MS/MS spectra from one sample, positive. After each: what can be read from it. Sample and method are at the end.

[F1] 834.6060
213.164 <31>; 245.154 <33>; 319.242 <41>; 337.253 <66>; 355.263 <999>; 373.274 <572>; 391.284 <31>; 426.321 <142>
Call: Composition C48H84NO10+; not identified further. Elutes at 355 s.

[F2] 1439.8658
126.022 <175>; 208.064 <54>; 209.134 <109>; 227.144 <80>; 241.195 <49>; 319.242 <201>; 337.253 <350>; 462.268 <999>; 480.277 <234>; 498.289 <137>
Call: Unknown. Elutes at 357 s.

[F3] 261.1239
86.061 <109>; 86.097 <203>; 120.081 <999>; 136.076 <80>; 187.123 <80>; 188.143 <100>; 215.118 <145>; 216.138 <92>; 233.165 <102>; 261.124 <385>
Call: Ion C14H17N2O3+, likely [M+H]+ of C14H16N2O3; structure open. Elutes at 359 s.
Possible structures for C14H16N2O3 [M+H]+ (probability): cyclo(Phe-4-Hyp), O=C1C(Cc2ccccc2)N=C(O)C2CC(O)CN12, p=0.26 | cyclo(-L-Phe-D-6-Hyp), O=C1C(Cc2ccccc2)N=C(O)C2(O)CCCN12, p=0.10 | 3S-hydroxylcyclo(S-Pro-S-Phe), O=C1NC(Cc2ccccc2)C(=O)N2C(O)CCC12, p=0.04 | none of these, p=0.60

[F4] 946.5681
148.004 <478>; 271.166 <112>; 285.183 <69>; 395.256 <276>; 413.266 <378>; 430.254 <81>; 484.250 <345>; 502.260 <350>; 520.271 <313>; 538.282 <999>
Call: Not annotated. Elutes at 357 s.

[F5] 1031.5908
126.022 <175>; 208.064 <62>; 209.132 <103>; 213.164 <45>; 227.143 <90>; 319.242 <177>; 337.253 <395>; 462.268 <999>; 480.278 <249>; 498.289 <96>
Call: Fragment formulas: 227.143 C16H19O+, 126.022 C2H8NO3S+. Composition C52H91N2O14S2+; not identified further. Class: Steroids and steroid derivatives. Elutes at 363 s.
Possible structures for C26H45NO7S [2M+H]+ (probability): Taurocholic acid, CC(CCC(=O)NCCS(=O)(=O)O)C1CCC2C3C(O)CC4CC(O)CCC4(C)C3CC(O)C12C, p=0.30 | none of these, p=0.70

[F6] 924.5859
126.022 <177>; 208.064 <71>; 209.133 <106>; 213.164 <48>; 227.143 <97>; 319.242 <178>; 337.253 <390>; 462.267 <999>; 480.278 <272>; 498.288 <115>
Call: Unknown. Elutes at 354 s.

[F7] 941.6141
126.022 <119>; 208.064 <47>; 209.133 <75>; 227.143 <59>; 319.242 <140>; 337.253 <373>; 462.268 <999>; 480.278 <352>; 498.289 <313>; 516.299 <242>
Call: Unknown. Elutes at 356 s.

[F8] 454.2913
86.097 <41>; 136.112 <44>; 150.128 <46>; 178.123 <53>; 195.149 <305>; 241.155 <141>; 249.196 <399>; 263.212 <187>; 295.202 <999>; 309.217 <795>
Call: Ion C23H40N3O6+, likely [M+H]+ of C23H39N3O6; structure open. Class: Carboxylic acids and derivatives. Elutes at 352 s.

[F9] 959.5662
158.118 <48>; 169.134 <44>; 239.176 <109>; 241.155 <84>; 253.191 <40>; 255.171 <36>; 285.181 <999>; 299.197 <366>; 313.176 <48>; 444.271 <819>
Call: No annotation. Elutes at 362 s.

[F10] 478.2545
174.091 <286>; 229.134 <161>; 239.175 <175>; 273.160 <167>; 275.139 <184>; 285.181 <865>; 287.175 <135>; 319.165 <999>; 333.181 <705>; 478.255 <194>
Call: Ion C24H36N3O7+, likely [M+H]+ of C24H35N3O7; structure open. Elutes at 360 s.

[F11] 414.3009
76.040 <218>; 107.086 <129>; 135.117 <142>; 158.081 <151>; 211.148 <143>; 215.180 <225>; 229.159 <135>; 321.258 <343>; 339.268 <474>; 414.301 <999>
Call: Composition C26H40NO3+; not identified further. Possibly formed in the source. Elutes at 363 s.

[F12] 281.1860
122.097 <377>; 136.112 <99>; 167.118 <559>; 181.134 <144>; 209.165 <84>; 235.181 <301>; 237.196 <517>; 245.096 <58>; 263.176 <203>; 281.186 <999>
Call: Peaks explained: 237.196 C14H25N2O+, 167.118 C9H15N2O+. Composition C15H25N2O3+; not identified further. Elutes at 353 s.

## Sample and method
Organism: Alteromonas
Instrument: Q Exactive
Genotype: wild type
Extract: PPL SPE, not acidified
Medium: iron-supplemented medium
Study: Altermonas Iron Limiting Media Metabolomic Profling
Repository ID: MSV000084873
